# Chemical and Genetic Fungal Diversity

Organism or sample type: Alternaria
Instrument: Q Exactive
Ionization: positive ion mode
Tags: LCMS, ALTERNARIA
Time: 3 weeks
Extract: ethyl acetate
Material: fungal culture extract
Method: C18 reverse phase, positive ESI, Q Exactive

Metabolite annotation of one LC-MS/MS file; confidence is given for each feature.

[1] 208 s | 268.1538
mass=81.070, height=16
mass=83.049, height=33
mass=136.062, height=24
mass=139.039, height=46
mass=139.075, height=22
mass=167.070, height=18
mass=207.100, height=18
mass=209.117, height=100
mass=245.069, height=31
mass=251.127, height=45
Ion C14H22NO4+, likely [M+NH4]+ of C14H18O4; structure open.
Fragment ions: 81.070: C6H9+; 83.049: C5H7O+; 139.039: C7H7O3+; 139.075: C8H11O2+; 167.070: C9H11O3+; 207.100: C12H15O3+; 209.117: C12H17O3+; 251.127: C14H19O4+

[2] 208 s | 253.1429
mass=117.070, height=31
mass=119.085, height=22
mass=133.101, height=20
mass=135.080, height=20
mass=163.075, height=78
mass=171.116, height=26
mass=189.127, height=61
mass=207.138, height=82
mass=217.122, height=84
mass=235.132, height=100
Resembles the [M+H]+ spectrum of 9a-hydroxy-3,4a,5-trimethyl-5,6,7,8,8a,9-hexahydro-4H-benzo[f][1]benzofuran-2-one (CC1=C2CC3(C)C(C)CCCC3CC2(O)OC1=O, m/z 251.1642); the precursor differs by +O -CH2. So [M+H]+ of C14H20O4. Treat the relationship as a lead only.
Fragment ions: 117.070: C9H9+; 119.085: C9H11+; 133.101: C10H13+; 135.080: C9H11O+; 163.075: C10H11O2+; 189.127: C13H17O+; 207.138: C13H19O2+; 217.122: C14H17O2+; 235.132: C14H19O3+

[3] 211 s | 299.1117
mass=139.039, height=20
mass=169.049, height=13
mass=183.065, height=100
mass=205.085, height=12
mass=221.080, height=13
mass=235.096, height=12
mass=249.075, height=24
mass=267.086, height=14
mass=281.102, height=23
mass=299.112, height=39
Ion C14H19O7+, likely [M+H]+ of C14H18O7; structure open.
Fragment ions: 139.039: C7H7O3+; 169.049: C8H9O4+; 183.065: C9H11O4+; 205.085: C12H13O3+; 221.080: C12H13O4+; 235.096: C13H15O4+; 249.075: C13H13O5+; 267.086: C13H15O6+; 299.112: C14H19O7+ (precursor)

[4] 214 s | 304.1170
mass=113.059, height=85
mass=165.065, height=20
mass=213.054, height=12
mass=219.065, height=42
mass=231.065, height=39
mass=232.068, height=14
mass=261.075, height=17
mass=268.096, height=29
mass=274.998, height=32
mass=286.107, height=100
Ion C16H18NO5+, likely [M+H]+ of C16H17NO5; structure open.
Fragment ions: 113.059: C6H9O2+; 213.054: C13H9O3+; 219.065: C12H11O4+; 231.065: C13H11O4+; 261.075: C14H13O5+; 268.096: C16H14NO3+; 286.107: C16H16NO4+

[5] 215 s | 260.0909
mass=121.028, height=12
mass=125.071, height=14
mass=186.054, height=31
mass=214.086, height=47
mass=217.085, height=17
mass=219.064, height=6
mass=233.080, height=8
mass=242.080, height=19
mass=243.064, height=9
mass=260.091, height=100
Ion C14H14NO4+, likely [M+H]+ of C14H13NO4; structure open.
Fragment ions: 121.028: C7H5O2+; 186.054: C11H8NO2+; 214.086: C13H12NO2+; 217.085: C13H13O3+; 219.064: C12H11O4+; 233.080: C13H13O4+; 242.080: C14H12NO3+; 243.064: C14H11O4+; 260.091: C14H14NO4+ (precursor)

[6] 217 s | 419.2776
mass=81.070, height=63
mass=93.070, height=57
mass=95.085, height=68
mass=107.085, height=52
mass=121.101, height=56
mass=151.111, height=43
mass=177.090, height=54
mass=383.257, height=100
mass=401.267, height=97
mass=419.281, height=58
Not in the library, but it fragments like terpestacin (CC1=CCC2(C)C(=O)C(=O)C(=C(C)CO)C2CCC(C)C(O)CCC(C)=CCC1) offset by +15.9949 = +O. Formula C25H38O5, [M+H]+. The formula is firmer than the structure.
Fragment ions: 81.070: C6H9+; 93.070: C7H9+; 95.085: C7H11+; 107.085: C8H11+; 151.111: C10H15O+; 177.090: C11H13O2+; 383.257: C25H35O3+; 401.267: C25H37O4+; 419.281: C25H39O5+ (precursor)

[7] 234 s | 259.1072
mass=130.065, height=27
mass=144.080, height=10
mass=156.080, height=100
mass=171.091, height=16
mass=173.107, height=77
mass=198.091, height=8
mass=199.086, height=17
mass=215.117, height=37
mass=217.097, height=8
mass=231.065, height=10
Ion C14H15N2O3+, likely [M+H]+ of C14H14N2O3; structure open.
Fragment ions: 130.065: C9H8N+; 144.080: C10H10N+; 156.080: C11H10N+; 171.091: C11H11N2+; 173.107: C11H13N2+; 198.091: C13H12NO+; 199.086: C12H11N2O+; 215.117: C13H15N2O+; 217.097: C12H13N2O2+

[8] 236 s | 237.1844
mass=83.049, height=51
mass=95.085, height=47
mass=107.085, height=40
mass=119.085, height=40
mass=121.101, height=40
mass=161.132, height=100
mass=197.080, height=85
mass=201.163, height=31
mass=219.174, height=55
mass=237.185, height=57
Ion C15H25O2+, likely [M+H]+ of C15H24O2; structure open.
Fragment ions: 83.049: C5H7O+; 95.085: C7H11+; 107.085: C8H11+; 119.085: C9H11+; 161.132: C12H17+; 201.163: C15H21+; 219.174: C15H23O+; 237.185: C15H25O2+ (precursor)

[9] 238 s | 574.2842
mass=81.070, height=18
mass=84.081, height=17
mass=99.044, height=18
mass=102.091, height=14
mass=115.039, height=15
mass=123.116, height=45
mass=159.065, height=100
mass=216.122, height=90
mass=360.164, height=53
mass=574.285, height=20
Tentative composition C27H44NO12+.
Fragment ions: 81.070: C6H9+; 84.081: C5H10N+; 99.044: C5H7O2+; 102.091: C5H12NO+; 115.039: C5H7O3+; 123.116: C9H15+; 159.065: C7H11O4+; 216.122: C10H18NO4+; 360.164: C16H26NO8+; 574.285: C27H44NO12+ (precursor)

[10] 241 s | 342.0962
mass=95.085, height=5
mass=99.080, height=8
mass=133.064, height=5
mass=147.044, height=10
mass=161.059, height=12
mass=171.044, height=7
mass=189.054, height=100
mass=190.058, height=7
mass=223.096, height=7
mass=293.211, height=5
Ion formula C18H16NO6+; adduct and structure open.
Fragment ions: 133.064: C9H9O+; 147.044: C9H7O2+; 161.059: C10H9O2+; 171.044: C11H7O2+; 189.054: C11H9O3+

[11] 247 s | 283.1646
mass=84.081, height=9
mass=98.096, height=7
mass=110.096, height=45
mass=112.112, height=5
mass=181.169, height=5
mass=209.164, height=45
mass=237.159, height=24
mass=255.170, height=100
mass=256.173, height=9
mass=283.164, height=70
Ion formula C14H23N2O4+; adduct and structure open.
Fragment ions: 84.081: C5H10N+; 98.096: C6H12N+; 110.096: C7H12N+; 112.112: C7H14N+; 181.169: C11H21N2+; 209.164: C12H21N2O+; 237.159: C13H21N2O2+; 255.170: C13H23N2O3+; 283.164: C14H23N2O4+ (precursor)

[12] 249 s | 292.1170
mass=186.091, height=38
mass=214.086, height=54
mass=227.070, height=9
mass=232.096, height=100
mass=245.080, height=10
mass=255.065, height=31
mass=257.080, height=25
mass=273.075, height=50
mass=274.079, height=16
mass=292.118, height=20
Ion formula C15H18NO5+; adduct and structure open.
Fragment ions: 186.091: C12H12NO+; 214.086: C13H12NO2+; 227.070: C14H11O3+; 232.096: C13H14NO3+; 245.080: C14H13O4+; 257.080: C15H13O4+; 292.118: C15H18NO5+ (precursor)

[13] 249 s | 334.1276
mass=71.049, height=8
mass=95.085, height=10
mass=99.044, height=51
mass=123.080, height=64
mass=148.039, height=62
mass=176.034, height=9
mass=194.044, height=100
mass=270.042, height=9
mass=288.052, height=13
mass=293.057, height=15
Ion formula C17H20NO6+; adduct and structure open.
Fragment ions: 71.049: C4H7O+; 95.085: C7H11+; 99.044: C5H7O2+; 123.080: C8H11O+; 148.039: C8H6NO2+; 176.034: C9H6NO3+; 194.044: C9H8NO4+

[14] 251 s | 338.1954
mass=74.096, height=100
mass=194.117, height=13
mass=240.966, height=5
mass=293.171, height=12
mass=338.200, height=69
Ion formula C18H28NO5+; adduct and structure open. This ion alone may not settle the call.
Fragment ions: 74.096: C4H12N+; 194.117: C11H16NO2+

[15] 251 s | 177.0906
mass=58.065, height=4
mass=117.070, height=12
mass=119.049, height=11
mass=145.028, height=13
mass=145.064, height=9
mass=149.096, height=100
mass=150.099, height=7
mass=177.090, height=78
Ion formula C11H13O2+; adduct and structure open.
Fragment ions: 117.070: C9H9+; 119.049: C8H7O+; 145.064: C10H9O+; 149.096: C10H13O+; 177.090: C11H13O2+ (precursor)

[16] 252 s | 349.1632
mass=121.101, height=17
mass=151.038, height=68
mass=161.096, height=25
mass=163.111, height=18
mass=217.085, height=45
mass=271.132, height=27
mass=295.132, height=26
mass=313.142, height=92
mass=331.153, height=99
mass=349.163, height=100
Ion formula C19H25O6+; adduct and structure open.
Fragment ions: 151.038: C8H7O3+; 161.096: C11H13O+; 163.111: C11H15O+; 217.085: C13H13O3+; 271.132: C17H19O3+; 295.132: C19H19O3+; 313.142: C19H21O4+; 331.153: C19H23O5+; 349.163: C19H25O6+ (precursor)

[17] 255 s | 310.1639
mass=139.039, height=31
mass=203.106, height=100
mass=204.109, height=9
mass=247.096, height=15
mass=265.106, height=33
Ion formula C16H24NO5+; adduct and structure open.
Fragment ions: 139.039: C7H7O3+; 203.106: C13H15O2+; 247.096: C14H15O4+; 265.106: C14H17O5+

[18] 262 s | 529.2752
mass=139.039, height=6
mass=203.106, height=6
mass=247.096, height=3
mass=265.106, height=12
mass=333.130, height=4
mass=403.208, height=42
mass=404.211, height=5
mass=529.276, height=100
Ion C28H42NaO8+, likely [M+Na]+ of C28H42O8; structure open.
Fragment ions: 139.039: C7H7O3+; 203.106: C13H15O2+; 247.096: C14H15O4+; 265.106: C14H17O5+; 333.130: C16H22NaO6+; 403.208: C21H32NaO6+; 529.276: C28H42NaO8+ (precursor)

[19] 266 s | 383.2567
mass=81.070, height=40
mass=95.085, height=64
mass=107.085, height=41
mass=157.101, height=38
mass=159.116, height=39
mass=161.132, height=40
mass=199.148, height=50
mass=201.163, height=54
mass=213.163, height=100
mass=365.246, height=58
Level 3: related to the [M+H-H2O]+ ion of 9-acetyl-17-hydroxy-10,14-dimethyl-20-oxahexacyclo[11.9.0.0<2,10>.0<4,9>.0<14, 19>.0<19,21>]docosane, CC(=O)C12CCCCC1CC1C3CC4OC45CC(O)CCC5(C)C3CCC12C, with +O -H2 (+13.9793 Da). Ion formula C25H35O3+. Treat the relationship as a lead only.
Fragment ions: 81.070: C6H9+; 95.085: C7H11+; 107.085: C8H11+; 157.101: C12H13+; 159.116: C12H15+; 161.132: C12H17+; 199.148: C15H19+; 201.163: C15H21+; 213.163: C16H21+; 365.246: C25H33O2+

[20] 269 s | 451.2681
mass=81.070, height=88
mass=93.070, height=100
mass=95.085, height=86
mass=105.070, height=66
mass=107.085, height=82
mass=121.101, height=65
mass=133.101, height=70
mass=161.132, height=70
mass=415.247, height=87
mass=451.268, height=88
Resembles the [M+H-2H2O]+ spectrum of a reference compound (CC1CCC2(CO)C(C(=O)O)=CCCC2C1(C)CCC(CO)CCO, m/z 319.2268); the precursor differs by +C5H8O4. Ion formula C25H39O7+. The link is tentative.
Fragment ions: 81.070: C6H9+; 93.070: C7H9+; 95.085: C7H11+; 105.070: C8H9+; 107.085: C8H11+; 133.101: C10H13+; 161.132: C12H17+; 415.247: C25H35O5+; 451.268: C25H39O7+ (precursor)

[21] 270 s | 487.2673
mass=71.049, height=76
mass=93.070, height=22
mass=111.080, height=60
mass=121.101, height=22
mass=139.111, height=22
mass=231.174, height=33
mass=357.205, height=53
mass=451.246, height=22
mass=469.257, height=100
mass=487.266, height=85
Ion formula C28H39O7+; adduct and structure open.
Fragment ions: 71.049: C4H7O+; 93.070: C7H9+; 111.080: C7H11O+; 139.111: C9H15O+; 231.174: C16H23O+; 357.205: C22H29O4+; 451.246: C28H35O5+; 469.257: C28H37O6+; 487.266: C28H39O7+ (precursor)

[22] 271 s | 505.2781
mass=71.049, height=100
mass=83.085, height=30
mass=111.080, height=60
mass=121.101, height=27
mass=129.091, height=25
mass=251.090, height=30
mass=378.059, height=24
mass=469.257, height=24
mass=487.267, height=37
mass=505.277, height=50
Ion formula C28H41O8+; adduct and structure open.
Fragment ions: 71.049: C4H7O+; 83.085: C6H11+; 111.080: C7H11O+; 129.091: C7H13O2+; 251.090: C13H15O5+; 469.257: C28H37O6+; 487.267: C28H39O7+; 505.277: C28H41O8+ (precursor)

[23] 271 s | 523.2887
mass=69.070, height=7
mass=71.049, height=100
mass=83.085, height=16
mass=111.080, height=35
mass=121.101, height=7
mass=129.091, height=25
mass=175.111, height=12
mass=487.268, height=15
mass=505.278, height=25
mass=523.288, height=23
Ion formula C28H43O9+; adduct and structure open.
Fragment ions: 69.070: C5H9+; 71.049: C4H7O+; 83.085: C6H11+; 111.080: C7H11O+; 129.091: C7H13O2+; 175.111: C12H15O+; 487.268: C28H39O7+; 505.278: C28H41O8+; 523.288: C28H43O9+ (precursor)

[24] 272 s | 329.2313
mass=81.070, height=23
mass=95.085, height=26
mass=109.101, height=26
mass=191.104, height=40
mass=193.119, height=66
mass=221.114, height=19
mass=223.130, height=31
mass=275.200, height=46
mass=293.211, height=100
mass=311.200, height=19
Ion formula C18H33O5+; adduct and structure open.
Fragment ions: 81.070: C6H9+; 95.085: C7H11+; 109.101: C8H13+; 275.200: C18H27O2+; 293.211: C18H29O3+

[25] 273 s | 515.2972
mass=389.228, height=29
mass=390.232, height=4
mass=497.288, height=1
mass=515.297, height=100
No confident match or formula.

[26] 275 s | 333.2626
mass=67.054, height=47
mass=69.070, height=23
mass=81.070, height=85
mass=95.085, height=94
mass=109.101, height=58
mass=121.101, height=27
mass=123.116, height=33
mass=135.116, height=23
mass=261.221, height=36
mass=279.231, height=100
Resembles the [M+H]+ spectrum of 13,14-dihydro Prostaglandin F1-alpha (CCCCCC(O)CCC1C(O)CC(O)C1CCCCCCC(=O)O, m/z 359.2792); the precursor differs by -C2H2. So [M+H]+ of C18H36O5. Probably C2H2 fewer; the site is not known. The formula is firmer than the structure.
Fragment ions: 67.054: C5H7+; 69.070: C5H9+; 81.070: C6H9+; 95.085: C7H11+; 109.101: C8H13+; 123.116: C9H15+; 135.116: C10H15+; 261.221: C18H29O+; 279.231: C18H31O2+

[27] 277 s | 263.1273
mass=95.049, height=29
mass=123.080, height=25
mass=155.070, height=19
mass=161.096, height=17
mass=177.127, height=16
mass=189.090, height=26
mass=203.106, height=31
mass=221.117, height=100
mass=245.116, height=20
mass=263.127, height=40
Ion formula C15H19O4+; adduct and structure open.
Fragment ions: 95.049: C6H7O+; 123.080: C8H11O+; 155.070: C8H11O3+; 161.096: C11H13O+; 177.127: C12H17O+; 189.090: C12H13O2+; 203.106: C13H15O2+; 221.117: C13H17O3+; 245.116: C15H17O3+; 263.127: C15H19O4+ (precursor)

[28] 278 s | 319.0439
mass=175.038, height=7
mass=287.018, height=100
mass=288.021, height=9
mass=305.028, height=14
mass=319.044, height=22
Ion formula C15H11O8+; adduct and structure open.
Fragment ions: 175.038: C10H7O3+; 305.028: C14H9O8+; 319.044: C15H11O8+ (precursor)

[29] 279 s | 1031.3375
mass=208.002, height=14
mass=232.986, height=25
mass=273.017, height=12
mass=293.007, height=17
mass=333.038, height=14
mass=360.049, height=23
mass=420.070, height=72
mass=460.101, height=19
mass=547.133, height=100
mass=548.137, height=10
Unknown.

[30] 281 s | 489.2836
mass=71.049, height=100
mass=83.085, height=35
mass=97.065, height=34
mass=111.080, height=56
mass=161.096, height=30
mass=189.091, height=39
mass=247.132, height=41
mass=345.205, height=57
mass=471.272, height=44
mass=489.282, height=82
Ion formula C28H41O7+; adduct and structure open.
Fragment ions: 71.049: C4H7O+; 83.085: C6H11+; 97.065: C6H9O+; 111.080: C7H11O+; 161.096: C11H13O+; 189.091: C12H13O2+; 247.132: C15H19O3+; 345.205: C21H29O4+; 471.272: C28H39O6+; 489.282: C28H41O7+ (precursor)

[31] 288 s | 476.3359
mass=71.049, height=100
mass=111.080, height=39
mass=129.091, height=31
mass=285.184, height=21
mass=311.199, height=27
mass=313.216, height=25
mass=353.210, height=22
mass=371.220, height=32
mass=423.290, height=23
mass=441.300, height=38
Ion C28H46NO5+, likely [M+NH4]+ of C28H42O5; structure open.
Fragment ions: 71.049: C4H7O+; 111.080: C7H11O+; 129.091: C7H13O2+; 285.184: C19H25O2+; 313.216: C21H29O2+; 441.300: C28H41O4+

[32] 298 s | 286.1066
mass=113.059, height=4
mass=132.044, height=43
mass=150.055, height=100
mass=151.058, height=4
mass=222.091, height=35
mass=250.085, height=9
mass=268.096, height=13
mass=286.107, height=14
Ion C16H16NO4+, likely [M+H]+ of C16H15NO4; structure open.
Possible structures for C16H15NO4 [M+H]+ (probability): O=C(O)c1ccccc1NCC(C(=O)O)c1ccccc1 (in silico), p=0.19; other, p=0.81
Fragment ions: 113.059: C6H9O2+; 132.044: C8H6NO+; 150.055: C8H8NO2+; 222.091: C15H12NO+; 250.085: C16H12NO2+; 268.096: C16H14NO3+; 286.107: C16H16NO4+ (precursor)

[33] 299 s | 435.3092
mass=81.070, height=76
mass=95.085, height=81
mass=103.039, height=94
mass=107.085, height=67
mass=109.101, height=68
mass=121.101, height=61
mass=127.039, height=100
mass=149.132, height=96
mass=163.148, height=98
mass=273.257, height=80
Ion formula C26H43O5+; adduct and structure open. Class: Prenol lipids.
Fragment ions: 81.070: C6H9+; 95.085: C7H11+; 103.039: C4H7O3+; 107.085: C8H11+; 109.101: C8H13+; 127.039: C6H7O3+; 149.132: C11H17+; 163.148: C12H19+; 273.257: C20H33+

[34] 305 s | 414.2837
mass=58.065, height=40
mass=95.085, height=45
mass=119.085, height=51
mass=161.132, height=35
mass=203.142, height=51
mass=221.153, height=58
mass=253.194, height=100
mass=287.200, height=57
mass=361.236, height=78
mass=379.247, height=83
Ion formula C22H40NO6+; adduct and structure open.
Fragment ions: 95.085: C7H11+; 119.085: C9H11+; 161.132: C12H17+; 203.142: C14H19O+; 221.153: C14H21O2+; 253.194: C19H25+; 287.200: C19H27O2+; 361.236: C22H33O4+; 379.247: C22H35O5+

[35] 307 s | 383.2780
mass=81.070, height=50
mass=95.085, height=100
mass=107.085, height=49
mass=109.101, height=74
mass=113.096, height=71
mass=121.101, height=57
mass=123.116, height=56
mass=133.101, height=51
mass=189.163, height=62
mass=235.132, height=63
Ion C22H39O5+, likely [M+H]+ of C22H38O5; structure open.
Fragment ions: 81.070: C6H9+; 95.085: C7H11+; 107.085: C8H11+; 109.101: C8H13+; 113.096: C7H13O+; 123.116: C9H15+; 133.101: C10H13+; 189.163: C14H21+

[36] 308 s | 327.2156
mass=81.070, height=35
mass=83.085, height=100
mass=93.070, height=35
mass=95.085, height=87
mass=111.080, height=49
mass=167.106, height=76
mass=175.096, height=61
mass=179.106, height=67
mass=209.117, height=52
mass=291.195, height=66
Ion formula C18H31O5+; adduct and structure open.
Fragment ions: 81.070: C6H9+; 83.085: C6H11+; 93.070: C7H9+; 95.085: C7H11+; 111.080: C7H11O+; 167.106: C10H15O2+; 175.096: C8H15O4+; 179.106: C11H15O2+; 209.117: C12H17O3+; 291.195: C18H27O3+

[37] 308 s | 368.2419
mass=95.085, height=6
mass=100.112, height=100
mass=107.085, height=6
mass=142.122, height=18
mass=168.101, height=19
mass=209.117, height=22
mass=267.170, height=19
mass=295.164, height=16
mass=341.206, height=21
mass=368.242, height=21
Ion formula C20H34NO5+; adduct and structure open.
Fragment ions: 95.085: C7H11+; 100.112: C6H14N+; 107.085: C8H11+; 142.122: C8H16NO+; 168.101: C9H14NO2+; 209.117: C12H17O3+; 368.242: C20H34NO5+ (precursor)

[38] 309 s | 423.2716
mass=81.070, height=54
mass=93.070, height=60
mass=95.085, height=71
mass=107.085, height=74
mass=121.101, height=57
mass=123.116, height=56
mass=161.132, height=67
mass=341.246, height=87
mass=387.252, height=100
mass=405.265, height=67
No annotation.
